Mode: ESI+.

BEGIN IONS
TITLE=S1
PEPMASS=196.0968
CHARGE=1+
196.097 81 C10H14NO3+ precursor
168.065 100 C8H10NO3+ (C2H4 lost)
124.039 26 C6H6NO2+ (C4H8O lost)
END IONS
Likely formula C10H14NO3 ([M]+, ion C10H14NO3+). Eluted at 0.5 min.
Ranked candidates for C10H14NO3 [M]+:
- CCOC(=O)c1ccc[n+](CCO)c1 (in silico) (0.17)
- CCOC(=O)c1cc[n+](CCO)cc1 (in silico) (0.04)
- other (0.79)

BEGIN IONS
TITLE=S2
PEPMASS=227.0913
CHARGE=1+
209.080 6
177.054 28 C10H9O3+ (CH6O2 lost)
167.070 100 C9H11O3+ (C2H4O2 lost)
159.044 6 C10H7O2+ (CH8O3 lost)
149.060 15 C9H9O2+ (C2H6O3 lost)
137.060 6 C8H9O2+ (C3H6O3 lost)
131.049 5 C9H7O+ (C2H8O4 lost)
121.065 9 C8H9O+ (C3H6O4 lost)
END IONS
Likely formula C11H14O5 ([M+H]+, ion C11H15O5+). Eluted at 0.5 min.

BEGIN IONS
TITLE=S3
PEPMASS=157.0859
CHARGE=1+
157.086 27 C8H13O3+ precursor
139.075 94 C8H11O2+ (H2O lost)
139.039 12
125.023 61
121.028 6
115.075 8 C6H11O2+ (C2H2O lost)
113.023 10 C5H5O3+ (C3H8 lost)
111.080 100 C7H11O+ (CH2O2 lost)
111.044 19 C6H7O2+ (C2H6O lost)
99.044 12 C5H7O2+ (C3H6O lost)
97.065 95 C6H9O+ (C2H4O2 lost)
97.028 30 C5H5O2+ (C3H8O lost)
95.049 4 C6H7O+ (C2H6O2 lost)
93.070 12 C7H9+ (CH2O2 + H2O lost)
87.044 5 C4H7O2+ (C4H6O lost)
83.086 8 C6H11+ (C2H2O3 lost)
83.049 11 C5H7O+ (C3H6O2 lost)
END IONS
Composition C8H13O3+; not identified further. Eluted at 0.5 min.

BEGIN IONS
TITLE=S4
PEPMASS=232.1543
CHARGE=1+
232.154 49 C11H22NO4+ precursor
214.144 100 C11H20NO3+ (H2O lost)
173.081 6 C8H13O4+ (C3H9N lost)
166.123 5 C10H16NO+ (CH6O3 lost)
160.097 58 C7H14NO3+ (C4H8O lost)
158.081 25 C7H12NO3+ (C4H10O lost)
142.086 13 C7H12NO2+ (C4H10O2 lost)
140.107 4 C8H14NO+ (C3H8O3 lost)
124.076 5 C7H10NO+ (C4H12O3 lost)
122.081 6 C4H12NO3+ (C7H10O lost)
112.076 12 C6H10NO+ (C5H12O3 lost)
111.080 42 C7H11O+ (C4H11NO3 lost)
104.071 7 C4H10NO2+ (C7H12O2 lost)
94.065 6 C6H8N+ (C5H14O4 lost)
86.060 8 C4H8NO+ (C7H14O3 lost)
END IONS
Composition C11H22NO4+; not identified further. Eluted at 0.6 min.

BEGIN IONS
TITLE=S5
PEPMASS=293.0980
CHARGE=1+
293.097 10 C10H17N2O8+ precursor
160.060 100 C6H10NO4+ (C4H7NO4 lost)
132.065 86 C5H10NO3+ (C5H7NO5 lost)
114.055 9 C5H8NO2+ (C5H9NO6 lost)
102.055 5 C4H8NO2+ (C6H9NO6 lost)
88.039 7 C3H6NO2+
86.060 10 C4H8NO+
END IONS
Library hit: EDTA; C10H16N2O8; [M+H]+; O=C(O)CN(CCN(CC(=O)O)CC(=O)O)CC(=O)O. Class: Organic acids and derivatives / Carboxylic acids and derivatives. Eluted at 0.6 min.

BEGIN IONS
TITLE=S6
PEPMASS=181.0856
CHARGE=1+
181.086 81 C10H13O3+ precursor
163.075 67 C10H11O2+ (H2O lost)
153.091 6 C9H13O2+ (CO lost)
153.055 19 C8H9O3+ (C2H4 lost)
139.075 28 C8H11O2+ (C2H2O lost)
137.060 7 C8H9O2+ (C2H4O lost)
137.023 8 C7H5O3+ (C3H8 lost)
135.080 100
127.039 5 C6H7O3+ (C4H6 lost)
125.060 5 C7H9O2+ (C3H4O lost)
123.044 16 C7H7O2+ (C3H6O lost)
121.065 29 C8H9O+ (C2H4O2 lost)
117.070 9 C9H9+ (CH2O2 + H2O lost)
111.080 10 C7H11O+ (C3H2O2 lost)
109.065 6 C7H9O+ (C3H4O2 lost)
109.028 45 C6H5O2+ (C4H8O lost)
107.085 20 C8H11+ (C2H2O3 lost)
107.049 7 C7H7O+ (C3H6O2 lost)
99.044 45 C5H7O2+ (C5H6O lost)
97.065 7 C6H9O+ (C4H4O2 lost)
95.049 21 C6H7O+ (C4H6O2 lost)
93.070 19 C7H9+ (C3H4O3 lost)
91.054 8 C7H7+ (C3H6O3 lost)
81.034 10 C5H5O+ (C5H8O2 lost)
79.054 8 C6H7+ (C4H6O3 lost)
END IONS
Composition C10H13O3+; not identified further. Eluted at 0.7 min.

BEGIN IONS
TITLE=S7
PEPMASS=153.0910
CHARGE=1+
153.091 100 C9H13O2+ precursor
135.080 25
135.044 6
125.096 12
125.060 19 C7H9O2+ (C2H4 lost)
123.080 8
111.968 6
111.080 83 C7H11O+ (C2H2O lost)
111.044 19 C6H7O2+ (C3H6 lost)
109.065 31 C7H9O+ (C2H4O lost)
107.085 26 C8H11+ (CH2O2 lost)
107.049 13 C7H7O+ (C2H6O lost)
99.044 12 C5H7O2+ (C4H6 lost)
97.065 6 C6H9O+ (C3H4O lost)
97.028 7 C5H5O2+ (C4H8 lost)
95.049 58 C6H7O+ (C3H6O lost)
93.070 19 C7H9+ (C2H4O2 lost)
91.054 7 C7H7+ (C2H6O2 lost)
83.049 14 C5H7O+ (C4H6O lost)
81.070 13 C6H9+ (C3H4O2 lost)
81.034 4 C5H5O+ (C4H8O lost)
79.054 16 C6H7+ (C3H6O2 lost)
END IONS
Composition C9H13O2+; not identified further. Eluted at 0.7 min.

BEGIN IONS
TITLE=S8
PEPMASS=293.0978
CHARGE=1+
293.097 9 C10H17N2O8+ precursor
160.060 97 C6H10NO4+ (C4H7NO4 lost)
132.065 100 C5H10NO3+ (C5H7NO5 lost)
114.055 13 C5H8NO2+ (C5H9NO6 lost)
102.055 6 C4H8NO2+ (C6H9NO6 lost)
88.039 7 C3H6NO2+
86.060 11 C4H8NO+
END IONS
Level 2: EDTA | C10H16N2O8 | [M+H]+ | O=C(O)CN(CCN(CC(=O)O)CC(=O)O)CC(=O)O. Belongs to Organic acids and derivatives > Carboxylic acids and derivatives. Eluted at 0.7 min.

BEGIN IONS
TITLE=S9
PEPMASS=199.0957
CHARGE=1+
199.094 100 C10H15O4+ precursor
181.086 66 C10H13O3+ (H2O lost)
163.075 29 C10H11O2+ (2 H2O lost)
153.091 26 C9H13O2+ (CH2O2 lost)
141.054 4
139.075 67 C8H11O2+ (C2H4O2 lost)
135.080 48
127.075 6
125.096 4
123.080 3
123.044 7 C7H7O2+ (C3H8O2 lost)
121.065 17 C8H9O+ (C2H6O3 lost)
117.070 4 C9H9+ (CH6O4 lost)
113.060 10
111.080 29 C7H11O+ (C3H4O3 lost)
111.044 3
109.065 22 C7H9O+ (C3H6O3 lost)
107.086 12 C8H11+ (C2H4O4 lost)
99.080 9
99.044 30
97.065 14 C6H9O+ (C4H6O3 lost)
95.086 3
95.049 42 C6H7O+ (C4H8O3 lost)
93.070 21 C7H9+ (C3H6O4 lost)
85.065 5
83.049 3 C5H7O+ (C5H8O3 lost)
81.070 3 C6H9+ (C4H6O4 lost)
79.054 7 C6H7+ (C4H8O4 lost)
END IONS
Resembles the [M+H]+ spectrum of 7,8-dihydroxy-3,5,7-trimethyl-8,8a-dihydro-1H-isochromen-6(7H)-one (CC1=CC2=C(C)C(=O)C(C)(O)C(O)C2CO1, m/z 225.1121); the precursor differs by -C2H2. That gives C10H14O4 ([M+H]+). The scaffold is a hypothesis. Eluted at 0.7 min.

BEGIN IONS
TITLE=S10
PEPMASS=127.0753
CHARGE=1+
127.075 60 C7H11O2+ precursor
109.065 60 C7H9O+ (H2O lost)
109.028 17
99.080 60 C6H11O+ (CO lost)
99.044 6 C5H7O2+ (C2H4 lost)
85.065 22 C5H9O+ (C2H2O lost)
85.029 49 C4H5O2+ (C3H6 lost)
83.049 17 C5H7O+ (C2H4O lost)
81.070 100 C6H9+ (CH2O2 lost)
81.034 18 C5H5O+ (C2H6O lost)
79.054 23 C6H7+ (CH4O2 lost)
END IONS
Composition C7H11O2+; not identified further. Eluted at 0.7 min.

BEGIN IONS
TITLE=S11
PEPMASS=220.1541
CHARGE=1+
220.155 29 C10H22NO4+ precursor
202.144 100 C10H20NO3+ (H2O lost)
184.133 9 C10H18NO2+ (2 H2O lost)
174.078 13
160.133 34
154.123 15 C9H16NO+ (CH6O3 lost)
144.138 4
142.123 6 C8H16NO+ (C2H6O3 lost)
136.112 5 C9H14N+ (CH8O4 lost)
130.123 8 C7H16NO+ (C3H6O3 lost)
128.107 41 C7H14NO+ (C3H8O3 lost)
124.112 4 C8H14N+ (C2H8O4 lost)
116.107 27 C6H14NO+ (C4H8O3 lost)
104.070 4
100.112 5 C6H14N+ (C4H8O4 lost)
99.081 4
85.065 7
81.070 9
END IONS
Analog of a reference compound (CCCCNC(C=O)C(O)C(O)C(O)CO); mass difference -15.9949, -O. That gives C10H21NO4 ([M+H]+). The link is tentative. Eluted at 0.7 min.

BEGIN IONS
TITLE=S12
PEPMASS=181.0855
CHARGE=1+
181.085 96 C10H13O3+ precursor
163.075 91 C10H11O2+ (H2O lost)
153.091 5 C9H13O2+ (CO lost)
153.055 15 C8H9O3+ (C2H4 lost)
149.060 16 C9H9O2+ (CH4O lost)
145.065 5 C10H9O+ (2 H2O lost)
139.075 21 C8H11O2+ (C2H2O lost)
137.060 6 C8H9O2+ (C2H4O lost)
137.023 5 C7H5O3+ (C3H8 lost)
135.080 100
123.044 24 C7H7O2+ (C3H6O lost)
121.101 5
121.065 40 C8H9O+ (C2H4O2 lost)
117.070 13 C9H9+ (CH2O2 + H2O lost)
111.080 7 C7H11O+ (C3H2O2 lost)
111.044 6 C6H7O2+ (C4H6O lost)
109.065 6 C7H9O+ (C3H4O2 lost)
109.028 34 C6H5O2+ (C4H8O lost)
107.085 18 C8H11+ (C2H2O3 lost)
107.049 6 C7H7O+ (C3H6O2 lost)
103.054 5 C8H7+ (C2H6O3 lost)
99.044 78 C5H7O2+ (C5H6O lost)
97.065 6 C6H9O+ (C4H4O2 lost)
95.049 38 C6H7O+ (C4H6O2 lost)
93.070 23 C7H9+ (C3H4O3 lost)
91.054 10 C7H7+ (C3H6O3 lost)
81.034 9 C5H5O+ (C5H8O2 lost)
79.054 6 C6H7+ (C4H6O3 lost)
END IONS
Composition C10H13O3+; not identified further. Eluted at 0.7 min.

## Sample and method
Species named by the depositors: Homo sapiens
Mass spectrometer: Q Exactive
Sample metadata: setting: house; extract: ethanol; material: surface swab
Dataset: Homechem LCMS data
